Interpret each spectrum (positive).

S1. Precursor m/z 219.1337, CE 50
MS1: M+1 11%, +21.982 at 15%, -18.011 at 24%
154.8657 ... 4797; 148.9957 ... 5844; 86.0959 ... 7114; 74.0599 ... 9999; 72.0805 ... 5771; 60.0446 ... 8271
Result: C9H19N2O4+; most likely C9H18N2O4 as [M+H]+. No structure assigned. Likely class: Carboxylic acids and derivatives. Retention time: 24 s.
Assigned peaks: 86.0959 C5H12N+ | 74.0599 C3H8NO+ | 72.0805 C4H10N+ | 60.0446 C2H6NO+

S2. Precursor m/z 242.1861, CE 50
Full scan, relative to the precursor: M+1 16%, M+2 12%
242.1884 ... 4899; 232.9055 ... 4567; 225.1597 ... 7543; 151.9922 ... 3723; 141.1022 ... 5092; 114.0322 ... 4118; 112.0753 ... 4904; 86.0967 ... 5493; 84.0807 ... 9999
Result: The ion is C12H24N3O2+. Retention time: 24 s.
Assigned peaks: 242.1884 C12H24N3O2+ precursor | 225.1597 C12H21N2O2+ (loss of NH3) | 141.1022 C7H13N2O+ | 112.0753 C6H10NO+ | 86.0967 C5H12N+ | 84.0807 C5H10N+

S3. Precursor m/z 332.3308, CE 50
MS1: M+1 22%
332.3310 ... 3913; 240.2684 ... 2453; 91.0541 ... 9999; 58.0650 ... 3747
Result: Benzyl-dimethyl-tetradecylammonium, CCCCCCCCCCCCCC[N+](C)(C)Cc1ccccc1 or a close isomer (C23H42N, [M]+). Likely class: Benzene and substituted derivatives. Retention time: 25 s.
Chance of each structure for C23H42N [M]+: Benzyl-dimethyl-tetradecylammonium, CCCCCCCCCCCCCC[N+](C)(C)Cc1ccccc1 (97%) | other (3%)
Assigned peaks: 332.3310 C23H42N+ precursor | 240.2684 C16H34N+ (loss of C7H8) | 91.0541 C7H7+ | 58.0650 C3H8N+

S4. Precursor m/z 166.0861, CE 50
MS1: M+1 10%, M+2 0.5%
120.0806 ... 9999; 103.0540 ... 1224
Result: Phenylalanine, C9H11NO2, [M+H]+, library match (level 2). SMILES NC(Cc1ccccc1)C(=O)O. Retention time: 25 s.
Assigned peaks: 120.0806 C8H10N+ (loss of CH2O2) | 103.0540 C8H7+ (loss of CH5NO2)

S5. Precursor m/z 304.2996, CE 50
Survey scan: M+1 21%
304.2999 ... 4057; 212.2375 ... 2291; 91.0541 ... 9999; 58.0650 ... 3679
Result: Benzododecinium, CCCCCCCCCCCC[N+](C)(C)Cc1ccccc1 or a close isomer (C21H38N, [M]+). Likely class: Benzene and substituted derivatives. Retention time: 25 s.
Chance of each structure for C21H38N [M]+: Benzododecinium, CCCCCCCCCCCC[N+](C)(C)Cc1ccccc1 (97%) | other (3%)
Assigned peaks: 304.2999 C21H38N+ precursor | 212.2375 C14H30N+ (loss of C7H8) | 91.0541 C7H7+ | 58.0650 C3H8N+

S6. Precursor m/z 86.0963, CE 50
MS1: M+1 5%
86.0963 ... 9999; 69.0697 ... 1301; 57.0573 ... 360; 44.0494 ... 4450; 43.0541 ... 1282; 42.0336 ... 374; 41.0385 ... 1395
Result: The ion is C5H12N+. May be an in-source fragment. Retention time: 25 s.
Assigned peaks: 86.0963 C5H12N+ precursor | 69.0697 C5H9+ (loss of NH3) | 44.0494 C2H6N+ (loss of C3H6) | 43.0541 C3H7+ (loss of C2H5N) | 42.0336 C2H4N+ (loss of C3H8) | 41.0385 C3H5+ (loss of C2H7N)

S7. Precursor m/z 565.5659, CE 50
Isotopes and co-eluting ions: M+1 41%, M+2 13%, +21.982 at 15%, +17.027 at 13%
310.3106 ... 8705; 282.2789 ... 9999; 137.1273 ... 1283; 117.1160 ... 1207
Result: The ion is C36H73N2O2+. Retention time: 25 s.
Chance of each structure for C36H72N2O2 [M+H]+: N-[2-(hexadecanoylamino)ethyl]octadecanamide, CCCCCCCCCCCCCCCCCC(=O)NCCNC(=O)CCCCCCCCCCCCCCC (28%) | N-[4-(hexadecanoylamino)butyl]hexadecanamide, CCCCCCCCCCCCCCCC(=O)NCCCCNC(=O)CCCCCCCCCCCCCCC (5%) | other (67%)
Assigned peaks: 310.3106 C20H40NO+ | 282.2789 C18H36NO+

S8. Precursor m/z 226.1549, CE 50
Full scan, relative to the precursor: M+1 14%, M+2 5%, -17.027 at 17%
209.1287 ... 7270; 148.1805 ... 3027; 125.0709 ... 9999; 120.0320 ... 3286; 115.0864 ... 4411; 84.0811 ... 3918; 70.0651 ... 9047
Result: C11H20N3O2+; most likely C11H19N3O2 as [M+H]+. No structure assigned. Retention time: 25 s.
Chance of each structure for C11H19N3O2 [M+H]+: NCCCCC1NC(=O)C2CCCN2C1=O (30%) | other (70%)
Assigned peaks: 209.1287 C11H17N2O2+ (loss of NH3) | 125.0709 C6H9N2O+ | 120.0320 C6H4N2O+• | 115.0864 C5H11N2O+ | 84.0811 C5H10N+ | 70.0651 C4H8N+

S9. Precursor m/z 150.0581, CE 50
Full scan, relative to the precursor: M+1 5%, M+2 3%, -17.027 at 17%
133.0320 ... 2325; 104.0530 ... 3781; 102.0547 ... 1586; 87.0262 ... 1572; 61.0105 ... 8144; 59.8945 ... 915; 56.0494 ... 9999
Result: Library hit: Methionine; C5H11NO2S; [M+H]+; CSCCC(N)C(=O)O. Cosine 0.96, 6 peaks. Retention time: 26 s.
Assigned peaks: 133.0320 C5H9O2S+ (loss of NH3) | 104.0530 C4H10NS+ (loss of CH2O2) | 102.0547 C4H8NO2+ (loss of CH4S) | 87.0262 C4H7S+ (loss of CH5NO2) | 61.0105 C2H5S+ (loss of C3H7NO2) | 56.0494 C3H6N+ (loss of C2H6O2S)

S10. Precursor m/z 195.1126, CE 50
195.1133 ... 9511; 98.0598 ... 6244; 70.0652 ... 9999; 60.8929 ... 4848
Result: The ion is C10H15N2O2+. Retention time: 26 s.
Assigned peaks: 195.1133 C10H15N2O2+ precursor | 98.0598 C5H8NO+ (loss of C5H7NO) | 70.0652 C4H8N+

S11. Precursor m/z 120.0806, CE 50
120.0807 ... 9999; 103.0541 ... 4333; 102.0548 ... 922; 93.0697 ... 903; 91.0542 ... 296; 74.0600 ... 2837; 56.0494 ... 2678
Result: The ion is C8H10N+. May be an in-source fragment. Retention time: 27 s.
Assigned peaks: 120.0807 C8H10N+ precursor | 103.0541 C8H7+ (loss of NH3) | 93.0697 C7H9+ (loss of HCN) | 91.0542 C7H7+ (loss of CH3N) | 56.0494 C3H6N+ (loss of C5H4)

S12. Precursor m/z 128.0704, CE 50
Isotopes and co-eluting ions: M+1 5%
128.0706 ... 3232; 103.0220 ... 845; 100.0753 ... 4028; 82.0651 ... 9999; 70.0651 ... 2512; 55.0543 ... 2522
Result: C6H10NO2+; most likely C6H9NO2 as [M+H]+. No structure assigned. Retention time: 27 s.
Assigned peaks: 128.0706 C6H10NO2+ precursor | 100.0753 C5H10NO+ (loss of CO) | 82.0651 C5H8N+ (loss of CH2O2) | 70.0651 C4H8N+ (loss of C2H2O2) | 55.0543 C4H7+ (loss of C2H3NO2)

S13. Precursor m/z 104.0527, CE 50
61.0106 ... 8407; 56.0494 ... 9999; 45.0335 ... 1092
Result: The ion is C4H10NS+. May be an in-source fragment. Retention time: 27 s.
Assigned peaks: 61.0106 C2H5S+ (loss of C2H5N) | 56.0494 C3H6N+ (loss of CH4S)

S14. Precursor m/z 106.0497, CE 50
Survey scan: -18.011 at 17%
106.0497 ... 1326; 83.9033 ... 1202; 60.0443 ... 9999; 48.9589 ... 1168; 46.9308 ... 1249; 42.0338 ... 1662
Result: C3H8NO3+; most likely C3H7NO3 as [M+H]+. No structure assigned. Likely class: Carboxylic acids and derivatives. Retention time: 28 s.
Chance of each structure for C3H7NO3 [M+H]+: SERINE, NC(CO)C(=O)O (37%) | other (63%)
Assigned peaks: 106.0497 C3H8NO3+ precursor | 60.0443 C2H6NO+ (loss of CH2O2) | 42.0338 C2H4N+ (loss of CH2O2 + H2O)

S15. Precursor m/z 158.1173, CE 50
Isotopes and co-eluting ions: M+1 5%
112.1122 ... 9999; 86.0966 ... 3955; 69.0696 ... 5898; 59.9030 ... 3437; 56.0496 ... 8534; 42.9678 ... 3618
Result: C8H16NO2+; most likely C8H15NO2 as [M+H]+. No structure assigned. Likely class: Carboxylic acids and derivatives. Retention time: 28 s.
Chance of each structure for C8H15NO2 [M+H]+: 2-(ethenylamino)-4-methylpentanoic acid, C=CNC(CC(C)C)C(=O)O (15%) | 2-methyl-4-(2-methylpropyl)-1,3-oxazolidin-5-one, CC(C)CC1NC(C)OC1=O (9%) | 2-(pentylideneamino)propanoic acid, CCCCC=NC(C)C(=O)O (6%) | C=CNC(C(=O)O)C(C)CC (in silico) (5%) | other (65%)
Assigned peaks: 112.1122 C7H14N+ (loss of CH2O2) | 86.0966 C5H12N+ (loss of C3H4O2) | 69.0696 C5H9+ (loss of C3H7NO2) | 56.0496 C3H6N+

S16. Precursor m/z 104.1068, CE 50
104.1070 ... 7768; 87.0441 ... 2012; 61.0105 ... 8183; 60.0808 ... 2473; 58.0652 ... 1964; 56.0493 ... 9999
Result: The ion is C5H14NO+. Likely class: Organonitrogen compounds. Retention time: 28 s.
Assigned peaks: 104.1070 C5H14NO+ precursor | 60.0808 C3H10N+ (loss of C2H4O) | 58.0652 C3H8N+ (loss of C2H6O) | 56.0493 C3H6N+ (loss of C2H8O)

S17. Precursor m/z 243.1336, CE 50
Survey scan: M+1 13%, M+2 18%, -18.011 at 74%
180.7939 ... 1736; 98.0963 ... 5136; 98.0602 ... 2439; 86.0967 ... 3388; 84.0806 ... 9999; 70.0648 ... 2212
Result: The ion is C11H19N2O4+. Retention time: 29 s.
Assigned peaks: 98.0963 C6H12N+ | 98.0602 C5H8NO+ | 86.0967 C5H12N+ | 84.0806 C5H10N+ | 70.0648 C4H8N+

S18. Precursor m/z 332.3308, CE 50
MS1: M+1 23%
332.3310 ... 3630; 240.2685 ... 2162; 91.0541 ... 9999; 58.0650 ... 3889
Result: The ion is C23H42N+. Retention time: 30 s.
Assigned peaks: 332.3310 C23H42N+ precursor | 240.2685 C16H34N+ (loss of C7H8) | 91.0541 C7H7+ | 58.0650 C3H8N+

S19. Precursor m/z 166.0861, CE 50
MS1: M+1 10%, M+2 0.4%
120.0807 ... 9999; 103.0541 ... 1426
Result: C9H11NO2, seen as [M+H]+. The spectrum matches Phenylalanine, NC(Cc1ccccc1)C(=O)O (MSI level 2). Class: Organic acids and derivatives / Carboxylic acids and derivatives. Retention time: 30 s.
Assigned peaks: 120.0807 C8H10N+ (loss of CH2O2) | 103.0541 C8H7+ (loss of CH5NO2)

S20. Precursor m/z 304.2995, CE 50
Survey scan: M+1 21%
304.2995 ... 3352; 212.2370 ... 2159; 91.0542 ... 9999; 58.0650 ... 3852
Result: Putatively Benzododecinium (C21H38N, [M]+): CCCCCCCCCCCC[N+](C)(C)Cc1ccccc1 Branching and double-bond position are not determined by this spectrum. Retention time: 30 s.
Assigned peaks: 304.2995 C21H38N+ precursor | 212.2370 C14H30N+ (loss of C7H8) | 91.0542 C7H7+ | 58.0650 C3H8N+

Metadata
MS platform: Thermo Orbitrap Exploris 240
Run type: pooled QC
Sample: material: Bacterial cells
Project: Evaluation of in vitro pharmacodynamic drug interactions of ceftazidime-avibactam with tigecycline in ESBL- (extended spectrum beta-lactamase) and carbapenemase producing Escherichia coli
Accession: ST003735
